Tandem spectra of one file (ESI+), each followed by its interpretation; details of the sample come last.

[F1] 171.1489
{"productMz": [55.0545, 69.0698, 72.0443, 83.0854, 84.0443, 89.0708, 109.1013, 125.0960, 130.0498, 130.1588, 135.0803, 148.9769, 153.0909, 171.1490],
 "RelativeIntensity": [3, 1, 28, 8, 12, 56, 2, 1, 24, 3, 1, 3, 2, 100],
 "label": ["C4H7+ (C5H12N2O lost)", "", "C3H6NO+ (C6H13N lost)", "C6H11+ (C3H8N2O lost)", "C4H6NO+ (C5H13N lost)", "C3H9N2O+ (C6H10 lost)", "", "", "", "", "", "", "", "C9H19N2O+ (precursor)"]}
Result: Likely formula C9H18N2O ([M+H]+, ion C9H19N2O+). Confidence 0.92. RT = 463 s.
Ranked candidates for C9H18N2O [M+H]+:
- 3-Cyclohexyl-1,1-dimethylurea, CN(C)C(=O)NC1CCCCC1: 14%
- none of these: 86%

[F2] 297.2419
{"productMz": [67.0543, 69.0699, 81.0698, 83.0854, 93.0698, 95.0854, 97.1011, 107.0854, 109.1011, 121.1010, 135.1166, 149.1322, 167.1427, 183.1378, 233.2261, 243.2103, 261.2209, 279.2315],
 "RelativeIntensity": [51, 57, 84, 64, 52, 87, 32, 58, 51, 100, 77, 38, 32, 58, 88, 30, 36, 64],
 "label": ["C5H7+", "C5H9+", "C6H9+", "C6H11+", "C7H9+", "C7H11+", "C7H13+", "C8H11+ (C10H22O3 lost)", "C8H13+ (C10H20O3 lost)", "C9H13+ (C9H20O3 lost)", "C10H15+ (C8H18O3 lost)", "C11H17+ (C7H16O3 lost)", "C11H19O+ (C7H14O2 lost)", "C11H19O2+ (C7H14O lost)", "C17H29+ (CH2O2 + H2O lost)", "C18H27+ (3 H2O lost)", "C18H29O+ (2 H2O lost)", "C18H31O2+ (H2O lost)"]}
Result: Ion formula C18H33O3+; adduct and structure open. Confidence 1.00. RT = 428 s

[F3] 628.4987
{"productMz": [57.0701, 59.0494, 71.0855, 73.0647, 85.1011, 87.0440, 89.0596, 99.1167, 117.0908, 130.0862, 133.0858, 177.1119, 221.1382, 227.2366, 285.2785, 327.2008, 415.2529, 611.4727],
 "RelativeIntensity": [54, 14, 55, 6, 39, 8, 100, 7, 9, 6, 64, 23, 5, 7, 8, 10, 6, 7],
 "label": ["C4H9+", "C3H7O+", "C5H11+", "C4H9O+", "C6H13+", "C4H7O2+", "C4H9O2+", "C7H15+", "C6H13O2+", "", "C6H13O3+", "C8H17O4+", "C10H21O5+", "C15H31O+", "C18H37O2+", "C14H31O8+", "C18H39O10+", "C32H67O10+ (NH3 lost)"]}
Result: Ion formula C32H70NO10+; adduct and structure open. Class: Organooxygen compounds. Confidence 0.99. RT = 477 s

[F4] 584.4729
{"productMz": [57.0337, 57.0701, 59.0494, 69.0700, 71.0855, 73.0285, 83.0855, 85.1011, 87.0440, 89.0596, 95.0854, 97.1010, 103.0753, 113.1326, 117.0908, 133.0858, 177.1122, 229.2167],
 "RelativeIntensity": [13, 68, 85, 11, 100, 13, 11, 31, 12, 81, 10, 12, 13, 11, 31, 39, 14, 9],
 "label": ["C3H5O+", "C4H9+", "C3H7O+", "C5H9+", "C5H11+", "C3H5O2+", "C6H11+", "C6H13+", "C4H7O2+", "C4H9O2+", "C7H11+", "C7H13+", "C5H11O2+", "C8H17+", "C6H13O2+", "C6H13O3+", "C8H17O4+", "C14H29O2+"]}
Result: Likely formula C30H62O9 ([M+NH4]+, ion C30H66NO9+). Class: Organooxygen compounds. Confidence 0.92. RT = 469 s.
Ranked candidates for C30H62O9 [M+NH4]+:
- CCCCCCCCCCOCC(C)OCC(C)OCC(C)OCC(C)OCCOCCOCCOCCO (in silico): 22%
- none of these: 78%

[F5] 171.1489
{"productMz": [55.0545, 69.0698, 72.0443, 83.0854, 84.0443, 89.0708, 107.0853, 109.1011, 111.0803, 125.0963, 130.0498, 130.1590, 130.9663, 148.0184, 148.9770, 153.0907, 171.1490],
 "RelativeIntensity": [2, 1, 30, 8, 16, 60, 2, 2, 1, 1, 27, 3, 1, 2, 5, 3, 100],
 "label": ["C4H7+ (C5H12N2O lost)", "", "C3H6NO+ (C6H13N lost)", "C6H11+ (C3H8N2O lost)", "C4H6NO+ (C5H13N lost)", "C3H9N2O+ (C6H10 lost)", "", "", "", "", "", "", "", "", "", "", "C9H19N2O+ (precursor)"]}
Result: Likely formula C9H18N2O ([M+H]+, ion C9H19N2O+). Confidence 0.92. RT = 432 s.
Ranked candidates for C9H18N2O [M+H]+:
- 3-Cyclohexyl-1,1-dimethylurea, CN(C)C(=O)NC1CCCCC1: 14%
- none of these: 86%

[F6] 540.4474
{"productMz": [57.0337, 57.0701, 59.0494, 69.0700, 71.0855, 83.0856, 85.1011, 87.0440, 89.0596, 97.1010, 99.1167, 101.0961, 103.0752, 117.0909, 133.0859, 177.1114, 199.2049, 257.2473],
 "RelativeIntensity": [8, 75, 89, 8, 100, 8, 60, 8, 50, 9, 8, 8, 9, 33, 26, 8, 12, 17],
 "label": ["C3H5O+", "C4H9+", "C3H7O+", "C5H9+", "C5H11+", "C6H11+", "C6H13+", "C4H7O2+", "", "C7H13+", "C7H15+", "C6H13O+", "C5H11O2+", "C6H13O2+", "", "", "C13H27O+", "C16H33O2+"]}
Result: Likely formula C28H58O8 ([M+NH4]+, ion C28H62NO8+). Class: Organooxygen compounds. Confidence 0.93. RT = 473 s.
Ranked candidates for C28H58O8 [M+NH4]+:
- CCCCCCCCCCOCC(C)OCC(C)OCC(C)OCC(C)OCCOCCOCCO (in silico): 22%
- none of these: 78%

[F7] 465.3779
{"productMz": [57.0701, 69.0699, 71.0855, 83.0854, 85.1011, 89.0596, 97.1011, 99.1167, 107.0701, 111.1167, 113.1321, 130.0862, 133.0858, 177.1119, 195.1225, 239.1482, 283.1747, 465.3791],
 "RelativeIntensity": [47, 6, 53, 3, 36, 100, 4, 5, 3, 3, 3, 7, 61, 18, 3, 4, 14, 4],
 "label": ["C4H9+", "C5H9+", "C5H11+", "", "C6H13+", "", "C7H13+", "C7H15+", "", "", "", "", "", "", "", "", "C12H27O7+ (C13H26 lost)", "C25H53O7+ (precursor)"]}
Result: Likely formula C25H52O7 ([M+H]+, ion C25H53O7+). Class: Organooxygen compounds. Confidence 0.97. RT = 437 s.
Ranked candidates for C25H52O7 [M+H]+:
- CCCCCCCCCCCCCOCCOCCOCCOCCOCCOCCO: 30%
- CC(C)CCCCCCCCCCOCCOCCOCCOCCOCCOCCO: 12%
- none of these: 58%

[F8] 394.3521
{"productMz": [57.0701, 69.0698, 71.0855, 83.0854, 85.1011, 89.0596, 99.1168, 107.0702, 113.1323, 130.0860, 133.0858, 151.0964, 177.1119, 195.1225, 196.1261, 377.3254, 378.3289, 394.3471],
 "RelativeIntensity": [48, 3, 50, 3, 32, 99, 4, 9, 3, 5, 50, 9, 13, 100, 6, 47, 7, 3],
 "label": ["C4H9+", "", "C5H11+", "", "C6H13+", "", "C7H15+", "C4H11O3+", "", "", "", "C6H15O4+", "", "C8H19O5+ (C13H29N lost)", "", "C21H45O5+ (NH3 lost)", "", ""]}
Result: Likely formula C21H44O5 ([M+NH4]+, ion C21H48NO5+). Class: Organooxygen compounds. Confidence 0.99. RT = 446 s.
Ranked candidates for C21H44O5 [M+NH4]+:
- 2-[2-[2-(2-tridecoxyethoxy)ethoxy]ethoxy]ethanol, CCCCCCCCCCCCCOCCOCCOCCOCCO: 30%
- 2-[2-[2-[2-(11-methyldodecoxy)ethoxy]ethoxy]ethoxy]ethanol, CC(C)CCCCCCCCCCOCCOCCOCCOCCO: 5%
- none of these: 65%

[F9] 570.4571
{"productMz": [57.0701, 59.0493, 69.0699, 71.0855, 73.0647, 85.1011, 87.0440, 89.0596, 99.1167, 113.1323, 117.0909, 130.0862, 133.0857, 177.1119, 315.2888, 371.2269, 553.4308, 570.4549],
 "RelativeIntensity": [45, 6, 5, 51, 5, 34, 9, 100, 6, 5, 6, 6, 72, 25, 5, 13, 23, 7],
 "label": ["C4H9+", "C3H7O+", "C5H9+", "C5H11+", "C4H9O+", "C6H13+", "C4H7O2+", "C4H9O2+", "C7H15+", "C8H17+", "C6H13O2+", "", "C6H13O3+", "C8H17O4+", "", "C16H35O9+ (C13H29N lost)", "C29H61O9+ (NH3 lost)", "C29H64NO9+ (precursor)"]}
Result: Ion formula C29H64NO9+; adduct and structure open. Class: Organooxygen compounds. Confidence 1.00. RT = 430 s

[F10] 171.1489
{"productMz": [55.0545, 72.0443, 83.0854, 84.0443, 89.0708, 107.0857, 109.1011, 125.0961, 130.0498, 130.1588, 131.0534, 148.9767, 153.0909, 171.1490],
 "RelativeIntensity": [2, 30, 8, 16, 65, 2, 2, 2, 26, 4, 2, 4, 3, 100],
 "label": ["", "C3H6NO+ (C6H13N lost)", "C6H11+ (C3H8N2O lost)", "C4H6NO+ (C5H13N lost)", "C3H9N2O+ (C6H10 lost)", "", "", "", "", "", "", "", "", "C9H19N2O+ (precursor)"]}
Result: Likely formula C9H18N2O ([M+H]+, ion C9H19N2O+). Confidence 0.92. RT = 451 s.
Ranked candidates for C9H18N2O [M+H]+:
- 3-Cyclohexyl-1,1-dimethylurea, CN(C)C(=O)NC1CCCCC1: 14%
- none of these: 86%

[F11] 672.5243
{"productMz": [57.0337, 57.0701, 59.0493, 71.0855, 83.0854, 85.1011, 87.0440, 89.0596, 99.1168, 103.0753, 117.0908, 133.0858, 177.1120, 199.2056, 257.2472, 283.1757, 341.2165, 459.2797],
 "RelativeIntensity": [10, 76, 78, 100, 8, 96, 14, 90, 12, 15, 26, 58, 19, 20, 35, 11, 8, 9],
 "label": ["C3H5O+", "C4H9+", "C3H7O+", "C5H11+", "C6H11+", "C6H13+", "C4H7O2+", "C4H9O2+", "C7H15+", "C5H11O2+", "C6H13O2+", "C6H13O3+", "C8H17O4+", "C13H27O+", "C16H33O2+", "C12H27O7+", "C15H33O8+", "C20H43O11+"]}
Result: Likely formula C34H70O11 ([M+NH4]+, ion C34H74NO11+). Class: Organooxygen compounds. Confidence 0.97. RT = 470 s.
Ranked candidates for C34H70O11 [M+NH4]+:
- CCCCCCCCCCOCC(C)OCC(C)OCC(C)OCC(C)OCCOCCOCCOCCOCCOCCO (in silico): 15%
- none of these: 85%

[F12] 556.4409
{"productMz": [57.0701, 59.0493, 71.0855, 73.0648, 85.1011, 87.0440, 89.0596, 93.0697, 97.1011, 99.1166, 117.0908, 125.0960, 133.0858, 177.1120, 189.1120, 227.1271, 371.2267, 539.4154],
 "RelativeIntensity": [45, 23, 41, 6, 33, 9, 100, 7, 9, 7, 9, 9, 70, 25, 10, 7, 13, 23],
 "label": ["C4H9+", "C3H7O+", "C5H11+", "C4H9O+", "C6H13+", "C4H7O2+", "C4H9O2+", "C7H9+", "C7H13+", "C7H15+", "C6H13O2+", "C8H13O+", "C6H13O3+", "C8H17O4+", "C9H17O4+", "C12H19O4+", "C16H35O9+ (C12H27N lost)", "C28H59O9+ (NH3 lost)"]}
Result: Ion formula C28H62NO9+; adduct and structure open. Class: Organooxygen compounds. Confidence 1.00. RT = 419 s

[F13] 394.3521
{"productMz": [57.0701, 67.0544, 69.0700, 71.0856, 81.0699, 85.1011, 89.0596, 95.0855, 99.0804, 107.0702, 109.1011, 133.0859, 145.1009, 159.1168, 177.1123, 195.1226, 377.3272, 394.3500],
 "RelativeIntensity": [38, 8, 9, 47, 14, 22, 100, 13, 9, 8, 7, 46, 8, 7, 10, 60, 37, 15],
 "label": ["C4H9+", "C5H7+", "C5H9+", "C5H11+", "C6H9+", "C6H13+", "", "C7H11+", "C6H11O+", "C4H11O3+", "C8H13+", "", "C11H13+", "C12H15+", "", "C8H19O5+ (C13H29N lost)", "", "C21H48NO5+ (precursor)"]}
Result: Likely formula C21H44O5 ([M+NH4]+, ion C21H48NO5+). Class: Organooxygen compounds. Confidence 0.95. RT = 467 s.
Ranked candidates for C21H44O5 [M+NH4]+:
- 2-[2-[2-(2-tridecoxyethoxy)ethoxy]ethoxy]ethanol, CCCCCCCCCCCCCOCCOCCOCCOCCO: 30%
- 2-[2-[2-[2-(11-methyldodecoxy)ethoxy]ethoxy]ethoxy]ethanol, CC(C)CCCCCCCCCCOCCOCCOCCOCCO: 5%
- none of these: 65%

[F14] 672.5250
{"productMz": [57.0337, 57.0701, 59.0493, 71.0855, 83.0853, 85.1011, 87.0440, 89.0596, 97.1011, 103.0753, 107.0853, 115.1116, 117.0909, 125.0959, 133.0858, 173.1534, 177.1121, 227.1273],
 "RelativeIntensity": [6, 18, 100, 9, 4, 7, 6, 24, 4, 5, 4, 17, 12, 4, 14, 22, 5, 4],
 "label": ["C3H5O+", "C4H9+", "C3H7O+", "C5H11+", "", "C6H13+", "C4H7O2+", "C4H9O2+", "C7H13+", "C5H11O2+", "", "C7H15O+", "C6H13O2+", "", "C6H13O3+", "C10H21O2+", "C8H17O4+", ""]}
Result: Likely formula C34H70O11 ([M+NH4]+, ion C34H74NO11+). Class: Organooxygen compounds. Confidence 0.96. RT = 454 s.
Ranked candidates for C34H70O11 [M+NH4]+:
- CCCCOC(C)COC(C)COC(C)COC(C)COC(C)COC(C)COC(C)COC(C)COC(C)COC(C)CO: 20%
- CCCCOCC(C)OCC(C)OCC(C)OCC(C)OCC(C)OCC(C)OCC(C)OCC(C)OCC(C)OCC(C)O (in silico): 18%
- none of these: 62%

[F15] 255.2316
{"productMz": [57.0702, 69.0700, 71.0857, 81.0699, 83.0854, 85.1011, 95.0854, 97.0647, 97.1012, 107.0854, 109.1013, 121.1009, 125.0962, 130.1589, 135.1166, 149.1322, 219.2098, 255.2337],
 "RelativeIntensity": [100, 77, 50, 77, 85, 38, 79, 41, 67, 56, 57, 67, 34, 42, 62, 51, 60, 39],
 "label": ["C4H9+ (C12H22O2 lost)", "C5H9+ (C11H22O2 lost)", "C5H11+ (C11H20O2 lost)", "C6H9+ (C10H22O2 lost)", "C6H11+ (C10H20O2 lost)", "C6H13+ (C10H18O2 lost)", "C7H11+ (C9H20O2 lost)", "C6H9O+ (C10H22O lost)", "C7H13+ (C9H18O2 lost)", "C8H11+ (C8H20O2 lost)", "C8H13+ (C8H18O2 lost)", "C9H13+ (C7H18O2 lost)", "C8H13O+ (C8H18O lost)", "", "C10H15+ (C6H16O2 lost)", "", "C16H27+ (2 H2O lost)", "C16H31O2+ (precursor)"]}
Result: Ion formula C16H31O2+; adduct and structure open. Class: Fatty Acyls. Confidence 1.00. RT = 473 s

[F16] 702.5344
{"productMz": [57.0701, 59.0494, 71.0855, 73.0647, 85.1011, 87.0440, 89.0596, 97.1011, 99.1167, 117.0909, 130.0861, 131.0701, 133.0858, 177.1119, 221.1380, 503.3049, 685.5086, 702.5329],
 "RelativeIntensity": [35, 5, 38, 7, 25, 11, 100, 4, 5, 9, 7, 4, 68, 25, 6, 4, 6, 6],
 "label": ["C4H9+", "C3H7O+", "C5H11+", "C4H9O+", "C6H13+", "C4H7O2+", "C4H9O2+", "C7H13+", "C7H15+", "C6H13O2+", "", "C6H11O3+", "C6H13O3+", "C8H17O4+", "C10H21O5+", "C22H47O12+ (C13H29N lost)", "C35H73O12+ (NH3 lost)", "C35H76NO12+ (precursor)"]}
Result: Likely formula C35H72O12 ([M+NH4]+, ion C35H76NO12+). Class: Organooxygen compounds. Confidence 0.95. RT = 439 s.
Ranked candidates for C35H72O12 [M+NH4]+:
- CCCCCCCCCCCCCOCCOCCOCCOCCOCCOCCOCCOCCOCCOCCOCCO: 30%
- CC(C)CCCCCCCCCCOCCOCCOCCOCCOCCOCCOCCOCCOCCOCCOCCO: 8%
- none of these: 62%

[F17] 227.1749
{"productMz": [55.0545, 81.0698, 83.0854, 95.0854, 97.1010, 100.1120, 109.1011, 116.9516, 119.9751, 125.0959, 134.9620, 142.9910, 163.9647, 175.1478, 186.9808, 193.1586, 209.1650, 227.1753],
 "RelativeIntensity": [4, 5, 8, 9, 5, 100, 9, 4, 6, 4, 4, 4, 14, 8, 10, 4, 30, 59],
 "label": ["", "C6H9+ (C6H14N2O2 lost)", "C6H11+ (C6H12N2O2 lost)", "C7H11+ (C5H12N2O2 lost)", "C7H13+ (C5H10N2O2 lost)", "C6H14N+ (C6H9NO2 lost)", "C8H13+ (C4H10N2O2 lost)", "", "", "C8H13O+ (C4H10N2O lost)", "", "", "", "", "", "", "C12H21N2O+ (H2O lost)", "C12H23N2O2+ (precursor)"]}
Result: Ion formula C12H23N2O2+; adduct and structure open. Confidence 0.95. RT = 441 s

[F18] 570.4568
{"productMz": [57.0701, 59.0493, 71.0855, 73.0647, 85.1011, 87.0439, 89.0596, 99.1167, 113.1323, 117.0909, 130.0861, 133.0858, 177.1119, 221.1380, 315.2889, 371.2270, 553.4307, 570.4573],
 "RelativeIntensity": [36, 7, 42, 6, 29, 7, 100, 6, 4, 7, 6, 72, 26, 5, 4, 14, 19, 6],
 "label": ["C4H9+", "C3H7O+", "C5H11+", "C4H9O+", "C6H13+", "C4H7O2+", "C4H9O2+", "C7H15+", "C8H17+", "C6H13O2+", "", "C6H13O3+", "C8H17O4+", "C10H21O5+", "", "C16H35O9+ (C13H29N lost)", "C29H61O9+ (NH3 lost)", "C29H64NO9+ (precursor)"]}
Result: Ion formula C29H64NO9+; adduct and structure open. Class: Organooxygen compounds. Confidence 1.00. RT = 440 s

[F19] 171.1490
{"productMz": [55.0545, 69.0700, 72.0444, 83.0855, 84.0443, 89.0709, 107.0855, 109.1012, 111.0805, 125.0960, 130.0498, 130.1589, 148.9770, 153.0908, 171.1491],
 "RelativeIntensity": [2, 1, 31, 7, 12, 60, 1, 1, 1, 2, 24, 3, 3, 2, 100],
 "label": ["", "", "C3H6NO+ (C6H13N lost)", "C6H11+ (C3H8N2O lost)", "C4H6NO+ (C5H13N lost)", "C3H9N2O+ (C6H10 lost)", "", "", "", "", "", "", "", "", "C9H19N2O+ (precursor)"]}
Result: Likely formula C9H18N2O ([M+H]+, ion C9H19N2O+). Confidence 0.93. RT = 474 s.
Ranked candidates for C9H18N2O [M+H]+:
- 3-Cyclohexyl-1,1-dimethylurea, CN(C)C(=O)NC1CCCCC1: 14%
- none of these: 86%

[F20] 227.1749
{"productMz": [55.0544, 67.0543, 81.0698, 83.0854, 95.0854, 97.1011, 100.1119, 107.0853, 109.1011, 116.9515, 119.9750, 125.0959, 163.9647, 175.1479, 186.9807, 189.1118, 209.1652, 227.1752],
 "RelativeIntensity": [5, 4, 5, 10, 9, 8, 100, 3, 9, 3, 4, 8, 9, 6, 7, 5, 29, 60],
 "label": ["C4H7+ (C8H16N2O2 lost)", "C5H7+ (C7H16N2O2 lost)", "C6H9+ (C6H14N2O2 lost)", "C6H11+ (C6H12N2O2 lost)", "C7H11+ (C5H12N2O2 lost)", "C7H13+ (C5H10N2O2 lost)", "C6H14N+ (C6H9NO2 lost)", "", "C8H13+ (C4H10N2O2 lost)", "", "", "C8H13O+ (C4H10N2O lost)", "", "", "", "", "C12H21N2O+ (H2O lost)", "C12H23N2O2+ (precursor)"]}
Result: Ion formula C12H23N2O2+; adduct and structure open. Confidence 0.95. RT = 420 s

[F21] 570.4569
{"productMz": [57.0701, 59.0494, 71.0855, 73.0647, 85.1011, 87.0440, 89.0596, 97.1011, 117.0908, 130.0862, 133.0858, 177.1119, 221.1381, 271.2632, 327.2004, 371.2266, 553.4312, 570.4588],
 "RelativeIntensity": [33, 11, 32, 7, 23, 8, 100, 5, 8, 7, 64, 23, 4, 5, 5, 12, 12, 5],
 "label": ["C4H9+", "C3H7O+", "C5H11+", "C4H9O+", "C6H13+", "C4H7O2+", "C4H9O2+", "C7H13+", "C6H13O2+", "", "C6H13O3+", "C8H17O4+", "C10H21O5+", "C17H35O2+", "C14H31O8+", "C16H35O9+ (C13H29N lost)", "C29H61O9+ (NH3 lost)", "C29H64NO9+ (precursor)"]}
Result: Ion formula C29H64NO9+; adduct and structure open. Class: Organooxygen compounds. Confidence 1.00. RT = 462 s

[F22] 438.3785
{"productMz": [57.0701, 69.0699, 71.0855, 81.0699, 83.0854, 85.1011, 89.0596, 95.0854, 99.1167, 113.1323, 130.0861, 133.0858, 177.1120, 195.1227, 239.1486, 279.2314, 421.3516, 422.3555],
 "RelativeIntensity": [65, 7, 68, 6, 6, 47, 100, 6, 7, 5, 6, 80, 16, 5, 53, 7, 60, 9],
 "label": ["C4H9+", "C5H9+", "C5H11+", "C6H9+", "C6H11+", "C6H13+", "", "C7H11+", "C7H15+", "C8H17+", "", "", "", "C8H19O5+", "C10H23O6+ (C13H29N lost)", "", "C23H49O6+ (NH3 lost)", ""]}
Result: Likely formula C23H48O6 ([M+NH4]+, ion C23H52NO6+). Class: Organooxygen compounds. Confidence 0.98. RT = 434 s.
Ranked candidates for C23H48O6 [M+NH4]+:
- 2-[2-[2-[2-(2-tridecoxyethoxy)ethoxy]ethoxy]ethoxy]ethanol, CCCCCCCCCCCCCOCCOCCOCCOCCOCCO: 30%
- none of these: 70%

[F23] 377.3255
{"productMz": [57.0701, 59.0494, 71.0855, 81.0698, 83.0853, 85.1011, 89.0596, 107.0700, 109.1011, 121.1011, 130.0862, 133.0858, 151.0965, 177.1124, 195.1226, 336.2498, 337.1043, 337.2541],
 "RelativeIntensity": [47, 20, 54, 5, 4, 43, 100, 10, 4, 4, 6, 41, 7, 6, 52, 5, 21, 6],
 "label": ["C4H9+", "C3H7O+", "C5H11+", "C6H9+", "", "C6H13+", "", "C4H11O3+", "C8H13+", "", "", "", "C6H15O4+", "", "C8H19O5+ (C13H26 lost)", "", "", ""]}
Result: Ion formula C21H45O5+; adduct and structure open. Class: Organooxygen compounds. Confidence 1.00. RT = 460 s

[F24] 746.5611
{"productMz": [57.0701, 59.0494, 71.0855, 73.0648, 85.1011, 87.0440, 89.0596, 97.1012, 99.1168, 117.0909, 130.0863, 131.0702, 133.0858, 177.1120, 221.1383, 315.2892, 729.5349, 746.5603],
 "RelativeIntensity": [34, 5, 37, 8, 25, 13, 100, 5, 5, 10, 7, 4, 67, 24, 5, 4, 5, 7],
 "label": ["C4H9+", "C3H7O+", "C5H11+", "C4H9O+", "C6H13+", "C4H7O2+", "C4H9O2+", "C7H13+", "C7H15+", "C6H13O2+", "", "C6H11O3+", "C6H13O3+", "C8H17O4+", "C10H21O5+", "C19H39O3+", "C37H77O13+ (NH3 lost)", "C37H80NO13+ (precursor)"]}
Result: Likely formula C37H76O13 ([M+NH4]+, ion C37H80NO13+). Class: Organooxygen compounds. Confidence 0.96. RT = 438 s.
Ranked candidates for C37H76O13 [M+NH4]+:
- CCCCCCCCCCCCCOCCOCCOCCOCCOCCOCCOCCOCCOCCOCCOCCOCCO: 30%
- CC(C)CCCCCCCCCCOCCOCCOCCOCCOCCOCCOCCOCCOCCOCCOCCOCCO: 6%
- none of these: 64%

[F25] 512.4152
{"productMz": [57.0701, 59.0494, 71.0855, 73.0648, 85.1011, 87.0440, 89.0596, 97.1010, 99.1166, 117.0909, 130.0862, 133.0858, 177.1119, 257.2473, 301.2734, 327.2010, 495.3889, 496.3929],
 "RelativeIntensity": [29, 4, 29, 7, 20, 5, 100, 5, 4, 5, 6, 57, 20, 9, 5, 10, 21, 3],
 "label": ["C4H9+", "C3H7O+", "C5H11+", "C4H9O+", "C6H13+", "C4H7O2+", "C4H9O2+", "C7H13+", "C7H15+", "C6H13O2+", "", "C6H13O3+", "C8H17O4+", "C16H33O2+", "", "C14H31O8+ (C12H27N lost)", "C26H55O8+ (NH3 lost)", ""]}
Result: Ion formula C26H58NO8+; adduct and structure open. Class: Organooxygen compounds. Confidence 1.00. RT = 441 s

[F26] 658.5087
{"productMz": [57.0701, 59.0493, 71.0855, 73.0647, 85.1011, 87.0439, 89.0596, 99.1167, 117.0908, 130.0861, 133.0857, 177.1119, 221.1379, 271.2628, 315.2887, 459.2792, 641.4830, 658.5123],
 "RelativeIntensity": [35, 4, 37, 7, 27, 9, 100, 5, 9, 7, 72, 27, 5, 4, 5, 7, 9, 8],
 "label": ["C4H9+", "C3H7O+", "C5H11+", "C4H9O+", "C6H13+", "C4H7O2+", "C4H9O2+", "C7H15+", "C6H13O2+", "", "C6H13O3+", "C8H17O4+", "C10H21O5+", "", "C19H39O3+", "C20H43O11+ (C13H29N lost)", "C33H69O11+ (NH3 lost)", "C33H72NO11+ (precursor)"]}
Result: Ion formula C33H72NO11+; adduct and structure open. Class: Organooxygen compounds. Confidence 1.00. RT = 441 s

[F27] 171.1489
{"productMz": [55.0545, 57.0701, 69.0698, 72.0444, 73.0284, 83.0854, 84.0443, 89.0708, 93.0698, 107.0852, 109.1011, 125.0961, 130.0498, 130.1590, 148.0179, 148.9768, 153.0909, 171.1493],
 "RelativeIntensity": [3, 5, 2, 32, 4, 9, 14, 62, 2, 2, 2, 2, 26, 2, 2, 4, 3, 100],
 "label": ["C4H7+ (C5H12N2O lost)", "C4H9+ (C5H10N2O lost)", "", "C3H6NO+ (C6H13N lost)", "", "C6H11+ (C3H8N2O lost)", "C4H6NO+ (C5H13N lost)", "C3H9N2O+ (C6H10 lost)", "", "", "", "", "", "", "", "", "", "C9H19N2O+ (precursor)"]}
Result: Likely formula C9H18N2O ([M+H]+, ion C9H19N2O+). Confidence 0.92. RT = 421 s.
Ranked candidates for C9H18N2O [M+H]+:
- 3-Cyclohexyl-1,1-dimethylurea, CN(C)C(=O)NC1CCCCC1: 14%
- none of these: 86%

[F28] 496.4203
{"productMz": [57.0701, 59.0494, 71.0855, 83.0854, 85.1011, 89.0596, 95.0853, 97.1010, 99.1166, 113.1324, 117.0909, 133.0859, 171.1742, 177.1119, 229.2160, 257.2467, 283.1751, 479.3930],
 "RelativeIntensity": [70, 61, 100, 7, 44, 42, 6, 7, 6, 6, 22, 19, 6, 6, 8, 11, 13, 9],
 "label": ["C4H9+", "C3H7O+", "C5H11+", "C6H11+", "C6H13+", "", "C7H11+", "C7H13+", "C7H15+", "C8H17+", "C6H13O2+", "", "C11H23O+", "", "C14H29O2+", "C16H33O2+", "C12H27O7+", "C26H55O7+ (NH3 lost)"]}
Result: Likely formula C26H54O7 ([M+NH4]+, ion C26H58NO7+). Class: Organooxygen compounds. Confidence 0.98. RT = 475 s.
Ranked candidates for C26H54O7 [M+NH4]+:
- 3,6,9,12,15,18-Hexaoxadotriacontan-1-ol, CCCCCCCCCCCCCCOCCOCCOCCOCCOCCOCCO: 30%
- CCCCCCCCCCCCOCCOCCOCCOCCOCCOCCOCC: 4%
- none of these: 66%

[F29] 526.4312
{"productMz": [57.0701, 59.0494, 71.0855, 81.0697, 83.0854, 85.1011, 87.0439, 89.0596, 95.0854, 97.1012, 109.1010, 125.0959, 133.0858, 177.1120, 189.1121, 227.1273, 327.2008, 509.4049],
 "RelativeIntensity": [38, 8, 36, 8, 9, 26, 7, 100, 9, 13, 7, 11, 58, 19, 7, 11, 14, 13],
 "label": ["C4H9+", "C3H7O+", "C5H11+", "C6H9+", "C6H11+", "C6H13+", "C4H7O2+", "", "C7H11+", "C7H13+", "C8H13+", "C8H13O+", "", "", "C9H17O4+", "C12H19O4+", "C14H31O8+ (C13H29N lost)", "C27H57O8+ (NH3 lost)"]}
Result: Likely formula C27H56O8 ([M+NH4]+, ion C27H60NO8+). Class: Organooxygen compounds. Confidence 0.95. RT = 464 s.
Ranked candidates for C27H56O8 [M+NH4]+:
- CCCCCCCCCCCCCOCCOCCOCCOCCOCCOCCOCCO: 30%
- CC(C)CCCCCCCCCCOCCOCCOCCOCCOCCOCCOCCO: 6%
- none of these: 64%

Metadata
Source given for the study: built environment
MS platform: Q Exactive
Material: cloth surface swab
Surface location: floor_addIfOfficeOrLab
Method: C18 positive ESI Q Exactive Plus
Extract: 50% ethanol
Setting: office building
Title: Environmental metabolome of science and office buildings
Tags: built environment
Repository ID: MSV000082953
